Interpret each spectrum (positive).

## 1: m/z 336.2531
strong (>30%): 336.254 [C20H34NO3+ precursor] 319.227 [C20H31O3+ loss of NH3] 319.190 301.216 [C20H29O2+ loss of H2O + NH3]
medium (5-30%): 319.154 301.180 291.159 287.128 283.206 [C20H27O+ loss of 2 H2O + NH3] 283.170 273.185 [C18H25O2+ loss of C2H9NO] 259.205 [C18H27O+ loss of C2H7NO2] 259.170 [C17H23O2+ loss of C3H11NO] 255.211 [C19H27+ loss of CH7NO3] 255.175 [C18H23O+ loss of C2H11NO2] 245.154 241.159 [C17H21O+ loss of C3H13NO2] 235.169 [C15H23O2+] 213.164 199.148 175.148 [C13H19+] 173.133 [C13H17+] 171.117 [C13H15+] 161.133 [C12H17+] 139.112 [C9H15O+] 135.117 [C10H15+] 121.101 [C9H13+] 109.102 [C8H13+]
ID: C20H34NO3+; most likely C20H30O3 as [M+NH4]+. No structure assigned. Elutes at 576 s.

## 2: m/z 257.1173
strong (>30%): 257.117 [C16H17O3+ precursor] 105.034 [C7H5O+]
medium (5-30%): 240.097 239.143 229.123 [C15H17O2+ loss of CO] 215.144 211.148 201.091 [C13H13O2+ loss of C3H4O] 199.112 [C14H15O+ loss of C2H2O2] 197.133 197.096 [C14H13O+ loss of C2H4O2] 165.128 161.097 [C11H13O+ loss of C5H4O2] 133.101 [C10H13+] 123.081 [C8H11O+] 119.086 [C9H11+] 95.086 [C7H11+] 95.049 [C6H7O+] 81.070 [C6H9+]
weak (<5%): 229.159 211.112 [C15H15O+ loss of CH2O2] 185.132 [C14H17+ loss of C2O3] 183.117 [C14H15+ loss of C2H2O3] 173.097 [C12H13O+ loss of C4H4O2] 147.117 147.081 [C10H11O+] 107.086 [C8H11+] 95.016
ID: Ion formula C16H17O3+; adduct and structure open. Elutes at 578 s.

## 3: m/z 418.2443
strong (>30%): 401.218 [C20H33O8+ loss of NH3] 201.112 [C10H17O4+]
medium (5-30%): 273.170 [C14H25O5+] 255.159 [C14H23O4+] 183.102 [C10H15O3+] 147.065 [C6H11O4+] 129.055 [C6H9O3+] 111.044 [C6H7O2+] 101.060 [C5H9O2+]
weak (<5%): 165.091 137.096 83.049 [C5H7O+]
ID: Ion formula C20H36NO8+; adduct and structure open. Class: Carboxylic acids and derivatives. Elutes at 578 s.

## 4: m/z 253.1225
strong (>30%): 253.122 [C17H17O2+ precursor] 235.112 [C17H15O+ loss of H2O] 175.076 [C11H11O2+ loss of C6H6]
medium (5-30%): 221.154 207.081 [C15H11O+ loss of C2H6O]
weak (<5%): 220.088 203.143 193.101 178.077 175.148 123.080 119.086 105.034 [C7H5O+] 95.086
ID: C17H17O2+; most likely C17H16O2 as [M+H]+. No structure assigned. Elutes at 582 s.

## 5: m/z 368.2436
strong (>30%): 333.206 [C20H29O4+ loss of H2O + NH3] 315.196 [C20H27O3+ loss of 2 H2O + NH3]
medium (5-30%): 351.217 [C20H31O5+ loss of NH3] 305.211 [C19H29O3+ loss of CH5NO2] 297.186 [C20H25O2+ loss of H9NO3] 291.196 [C18H27O3+ loss of C2H7NO2] 287.201 [C19H27O2+ loss of CH7NO3] 277.180 [C17H25O3+ loss of C3H9NO2] 273.185 [C18H25O2+ loss of C2H9NO3] 259.133 241.124 231.138 223.133 [C13H19O3+] 219.138 [C14H19O2+] 205.123 [C13H17O2+] 195.138 [C12H19O2+] 189.128 [C13H17O+] 185.133 [C14H17+] 173.133 [C13H17+] 171.117 [C13H15+] 161.133 [C12H17+] 159.117 [C12H15+] 151.112 [C10H15O+] 123.080 [C8H11O+] 119.086 [C9H11+] 109.101 [C8H13+] 107.086 [C8H11+] 95.086 [C7H11+]
ID: C20H34NO5+; most likely C20H30O5 as [M+NH4]+. No structure assigned. Elutes at 585 s.

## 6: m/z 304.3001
strong (>30%): 304.300 [C21H38N+ precursor] 91.054 [C7H7+]
medium (5-30%): 212.237 [C14H30N+ loss of C7H8]
ID: Ion formula C21H38N+; adduct and structure open. Class: Benzene and substituted derivatives. Elutes at 586 s.

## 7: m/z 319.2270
strong (>30%): 261.185 [C17H25O2+ loss of C3H6O] 233.154 [C15H21O2+ loss of C5H10O]
medium (5-30%): 319.228 [C20H31O3+ precursor] 301.216 [C20H29O2+ loss of H2O] 301.181 256.163 245.154 [C16H21O2+ loss of C4H10O] 221.154 [C14H21O2+ loss of C6H10O] 147.117 [C11H15+] 121.101 [C9H13+] 109.101 [C8H13+] 107.086 [C8H11+] 97.065 [C6H9O+]
weak (<5%): 287.163 283.206 273.186 259.170 217.087 199.148 173.133 159.117 157.101 145.101 135.117 133.101 95.085 [C7H11+] 93.070 [C7H9+] 81.070
ID: Ion formula C20H31O3+; adduct and structure open. Elutes at 587 s.

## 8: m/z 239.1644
strong (>30%): 207.138 [C13H19O2+ loss of CH4O] 139.075 [C8H11O2+] 95.049 [C6H7O+]
medium (5-30%): 239.164 [C14H23O3+ precursor] 193.123 [C12H17O2+ loss of C2H6O] 183.102 [C10H15O3+ loss of C4H8] 175.112 [C12H15O+ loss of C2H8O2] 169.086 [C9H13O3+ loss of C5H10] 163.112 [C11H15O+ loss of C3H8O2] 157.101 [C12H13+ loss of C2H10O3] 151.076 [C9H11O2+ loss of C5H12O] 147.117 [C11H15+ loss of C3H8O3] 133.101 [C10H13+] 123.081 [C8H11O+] 121.065 [C8H9O+] 119.086 [C9H11+] 111.081 [C7H11O+] 109.065 [C7H9O+] 105.070 [C8H9+] 99.044 [C5H7O2+] 95.086 [C7H11+] 93.070 [C7H9+] 91.054 [C7H7+] 85.065 [C5H9O+] 81.070 [C6H9+] 79.055 [C6H7+]
weak (<5%): 165.091 [C10H13O2+ loss of C4H10O] 137.096 [C9H13O+]
ID: Ion formula C14H23O3+; adduct and structure open. Elutes at 589 s.

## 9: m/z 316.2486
strong (>30%): 253.144 239.164 [C14H23O3+ loss of C3H11NO] 203.180 [C15H23+] 111.081 [C7H11O+]
medium (5-30%): 271.191 [C15H27O4+ loss of C2H7N] 267.196 [C16H27O3+ loss of CH7NO] 267.160 249.185 [C16H25O2+ loss of CH9NO2] 235.133 221.190 [C15H25O+ loss of C2H9NO3] 217.144 [C11H21O4+ loss of C6H13N] 215.110 207.138 189.128 179.143 161.133 [C12H17+] 147.117 [C11H15+] 135.117 [C10H15+] 133.101 [C10H13+] 123.117 [C9H15+] 123.044 [C7H7O2+] 121.101 [C9H13+] 109.101 [C8H13+] 107.086 [C8H11+] 99.044 [C5H7O2+] 95.086 [C7H11+] 95.049 [C6H7O+] 81.070 [C6H9+]
ID: C17H34NO4+; most likely C17H30O4 as [M+NH4]+. No structure assigned. Elutes at 589 s.

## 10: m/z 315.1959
strong (>30%): 149.060 [C9H9O2+]
medium (5-30%): 315.196 [C20H27O3+ precursor] 297.184 279.175 [C20H23O+ loss of 2 H2O] 271.228 270.243 269.190 [C19H25O+ loss of CH2O2] 261.164 [C20H21+ loss of 3 H2O] 241.122 [C16H17O2+ loss of C4H10O] 223.112 213.128 [C15H17O+] 211.112 [C15H15O+] 195.117 [C15H15+] 185.096 [C13H13O+] 147.117 [C11H15+] 145.101 [C11H13+] 109.101 [C8H13+] 107.086 [C8H11+] 105.034 [C7H5O+] 95.086 [C7H11+] 81.070 [C6H9+]
weak (<5%): 209.132 [C16H17+] 199.112 [C14H15O+] 197.133 [C15H17+] 157.102 [C12H13+] 137.096 [C9H13O+] 121.101 [C9H13+] 119.086 [C9H11+]
ID: Ion formula C20H27O3+; adduct and structure open. Elutes at 590 s.

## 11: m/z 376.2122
strong (>30%): 376.210 [C21H30NO5+ precursor] 359.223 359.185 [C21H27O5+ loss of NH3] 341.212 341.175 [C21H25O4+ loss of H2O + NH3] 313.217 313.180 [C20H25O3+ loss of CH5NO2] 175.112 [C12H15O+] 149.060 [C9H9O2+]
medium (5-30%): 331.191 [C20H27O4+ loss of CH3NO] 327.158 323.201 299.201 [C20H27O2+ loss of CH3NO3] 299.165 [C19H23O3+ loss of C2H7NO2] 285.184 271.169 [C18H23O2+] 267.175 [C19H23O+] 241.195 [C18H25+] 237.069 161.096 [C11H13O+] 155.107 [C9H15O2+] 145.101 [C11H13+] 135.080 [C9H11O+] 109.101 [C8H13+] 109.065 [C7H9O+] 107.085 [C8H11+] 95.086 [C7H11+] 81.070 [C6H9+]
ID: C21H30NO5+; most likely C21H26O5 as [M+NH4]+. No structure assigned. Elutes at 590 s.

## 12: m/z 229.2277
strong (>30%): 130.159 [C8H20N+ loss of C5H9NO]
medium (5-30%): 229.227 [C13H29N2O+ precursor] 215.165 211.129 156.138 [C9H18NO+ loss of C4H11N] 95.086 [C7H11+]
weak (<5%): 201.128 197.060 183.117 161.133 151.148 [C11H19+ loss of C2H10N2O] 133.101 109.101 109.065 81.070
ID: C13H29N2O+; most likely C13H28N2O as [M+H]+. No structure assigned. Elutes at 593 s.
Candidates for C13H28N2O [M+H]+, with the chance of each: 0.21 1,1,3-tributylurea, CCCCNC(=O)N(CCCC)CCCC; 0.79 other

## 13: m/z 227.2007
strong (>30%): 227.200 [C14H27O2+ precursor] 109.101 [C8H13+] 95.086 [C7H11+]
medium (5-30%): 209.153 191.179 [C14H23+ loss of 2 H2O] 151.148 [C11H19+ loss of C3H8O2] 149.132 [C11H17+ loss of C3H10O2] 135.117 123.117 [C9H15+] 121.101 [C9H13+] 113.096 [C7H13O+] 107.086 [C8H11+] 99.080 [C6H11O+] 97.101 [C7H13+] 93.070 [C7H9+] 90.977 85.065 [C5H9O+] 83.086 [C6H11+] 81.070 [C6H9+]
weak (<5%): 199.111 171.116 149.096 133.101 119.086 [C9H11+] 114.091 105.070 [C8H9+] 98.060 79.054 [C6H7+]
ID: C14H27O2+; most likely C14H26O2 as [M+H]+. No structure assigned. Elutes at 593 s.

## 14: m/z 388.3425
strong (>30%): 388.343 [C22H46NO4+ precursor] 283.263 [C18H35O2+] 132.102 [C6H14NO2+]
medium (5-30%): 114.091 [C6H12NO+] 88.076 [C4H10NO+]
weak (<5%): 332.134 150.113 [C6H16NO3+] 84.081
ID: Ion formula C22H46NO4+; adduct and structure open. Class: Fatty Acyls. Elutes at 597 s.

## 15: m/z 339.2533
strong (>30%): 321.243 [C20H33O3+ loss of H2O] 289.217 [C19H29O2+ loss of CH6O2]
medium (5-30%): 307.226 [C19H31O3+ loss of CH4O] 261.222 [C18H29O+ loss of C2H6O3] 181.159 [C12H21O+] 177.128 [C12H17O+] 165.128 [C11H17O+] 163.112 [C11H15O+] 121.102 [C9H13+] 119.086 [C9H11+] 109.065 [C7H9O+] 107.086 [C8H11+] 105.070 [C8H9+] 99.081 [C6H11O+] 95.086 [C7H11+] 93.070 [C7H9+] 81.070 [C6H9+]
weak (<5%): 271.207 265.181 [C16H25O3+ loss of C4H10O] 187.148 173.132 [C13H17+] 159.117 [C12H15+] 147.117 [C11H15+] 145.101 [C11H13+] 135.081 [C9H11O+] 133.101 [C10H13+] 121.065 [C8H9O+] 109.101 [C8H13+]
ID: C20H35O4+; most likely C20H34O4 as [M+H]+. No structure assigned. Elutes at 598 s.

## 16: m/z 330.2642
strong (>30%): 295.227 [C18H31O3+ loss of H2O + NH3] 277.217 [C18H29O2+ loss of 2 H2O + NH3] 197.154 [C12H21O2+] 99.081 [C6H11O+]
medium (5-30%): 271.227 [C16H31O3+ loss of C2H5NO] 235.206 [C16H27O+ loss of C2H9NO3] 215.164 [C12H23O3+] 161.133 [C12H17+] 135.117 [C10H15+] 121.101 [C9H13+] 109.101 [C8H13+] 95.086 [C7H11+] 81.070 [C6H9+]
weak (<5%): 253.217 217.195 [C16H25+] 197.081 179.143 [C12H19O+] 165.128 165.055 151.148 151.112 133.101 [C10H13+] 107.086 105.070 97.101 97.065 93.070 83.086
ID: Ion formula C18H36NO4+; adduct and structure open. Elutes at 599 s.

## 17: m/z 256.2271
strong (>30%): 256.227 [C15H30NO2+ precursor] 221.190 [C15H25O+ loss of H2O + NH3] 203.180 [C15H23+ loss of 2 H2O + NH3] 147.117 133.101 [C10H13+] 123.117 [C9H15+] 121.101 [C9H13+] 111.117 [C8H15+] 109.101 [C8H13+] 97.101 [C7H13+] 95.086 [C7H11+] 83.086 [C6H11+] 81.070 [C6H9+]
medium (5-30%): 239.200 [C15H27O2+ loss of NH3] 179.179 [C13H23+ loss of C2H7NO2] 165.127 161.133 [C12H17+ loss of C3H13NO2] 151.112 139.112 [C9H15O+] 137.133 [C10H17+] 137.096 [C9H13O+] 135.117 [C10H15+] 125.096 [C8H13O+] 119.086 [C9H11+] 107.086 [C8H11+] 105.070 [C8H9+] 93.070 [C7H9+] 79.054 [C6H7+]
ID: Ion formula C15H30NO2+; adduct and structure open. Elutes at 602 s.

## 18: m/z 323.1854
strong (>30%): 323.186 [C18H27O5+ precursor] 305.175 [C18H25O4+ loss of H2O] 291.160 [C17H23O4+ loss of CH4O]
medium (5-30%): 267.179 249.112 [C14H17O4+ loss of C4H10O] 245.154 [C16H21O2+ loss of C2H6O3] 239.128 [C13H19O4+ loss of C5H8O] 231.138 [C15H19O2+ loss of C3H8O3]
weak (<5%): 273.149 [C17H21O3+ loss of CH6O2] 266.176 247.170 [C16H23O2+ loss of C2H4O3] 235.096 [C13H15O4+ loss of C5H12O] 217.159 [C15H21O+] 207.138 [C13H19O2+] 207.102 [C12H15O3+] 205.123 203.107 [C13H15O2+] 199.149 [C15H19+] 191.107 [C12H15O2+] 189.091 [C12H13O2+] 179.107 [C11H15O2+] 165.091 161.096 [C11H13O+] 147.081 [C10H11O+] 133.101 [C10H13+] 119.086 [C9H11+] 86.097 83.049
ID: C18H27O5+; most likely C18H26O5 as [M+H]+. No structure assigned. Elutes at 603 s.

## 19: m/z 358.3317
strong (>30%): 358.332 [C21H44NO3+ precursor] 283.264 [C18H35O2+ loss of C3H9NO] 215.128 102.092
medium (5-30%): 278.191 183.102 120.102 99.044 [C5H7O2+]
weak (<5%): 304.170 156.139 95.086
ID: Ion formula C21H44NO3+; adduct and structure open. Elutes at 604 s.

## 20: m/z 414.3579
strong (>30%): 414.358 [C24H48NO4+ precursor] 309.279 [C20H37O2+] 132.102 [C6H14NO2+]
medium (5-30%): 115.075 [C6H11O2+] 114.092 [C6H12NO+] 95.086 [C7H11+] 88.076 [C4H10NO+]
weak (<5%): 295.264 150.113 116.079 109.101 97.101 84.081 83.086 81.070
ID: Ion formula C24H48NO4+; adduct and structure open. Class: Fatty Acyls. Elutes at 605 s.

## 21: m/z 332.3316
strong (>30%): 332.332 [C23H42N+ precursor] 269.175 119.086 [C9H11+]
medium (5-30%): 315.196 283.193 251.164 212.237 [C14H30N+] 205.155 181.159 149.060 91.054 [C7H7+]
weak (<5%): 315.159 297.186 276.160 240.270 240.074 233.154 223.170 214.253 136.112 121.102 107.085 97.065 95.086 81.070
ID: Ion formula C23H42N+; adduct and structure open. Elutes at 605 s.

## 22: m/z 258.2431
strong (>30%): 258.243 [C15H32NO2+ precursor] 76.076 [C3H10NO+]
medium (5-30%): 243.134 241.216 [C15H29O2+ loss of NH3] 227.201 [C14H27O2+ loss of CH5N] 226.180 205.196 [C15H25+ loss of 2 H2O + NH3] 163.148 [C12H19+ loss of C3H13NO2] 123.117 [C9H15+] 109.101 [C8H13+] 95.086 [C7H11+] 81.070 [C6H9+]
weak (<5%): 226.123 209.154 176.107 173.866 135.117 [C10H15+] 124.087 113.047 100.897 97.101 85.101 83.086
ID: C15H32NO2+; most likely C15H31NO2 as [M+H]+. No structure assigned. Class: Fatty Acyls. Elutes at 605 s.

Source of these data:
Source given for the study: Ocean Environmental Samples
Mass spectrometer: Q Exactive
Study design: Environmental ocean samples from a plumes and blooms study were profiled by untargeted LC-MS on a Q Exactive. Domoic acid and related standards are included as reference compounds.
Method: Q Exactive LC-MS
Title: 220420 PlumesBlooms EnvMetabOrbi
Tags: Ocean
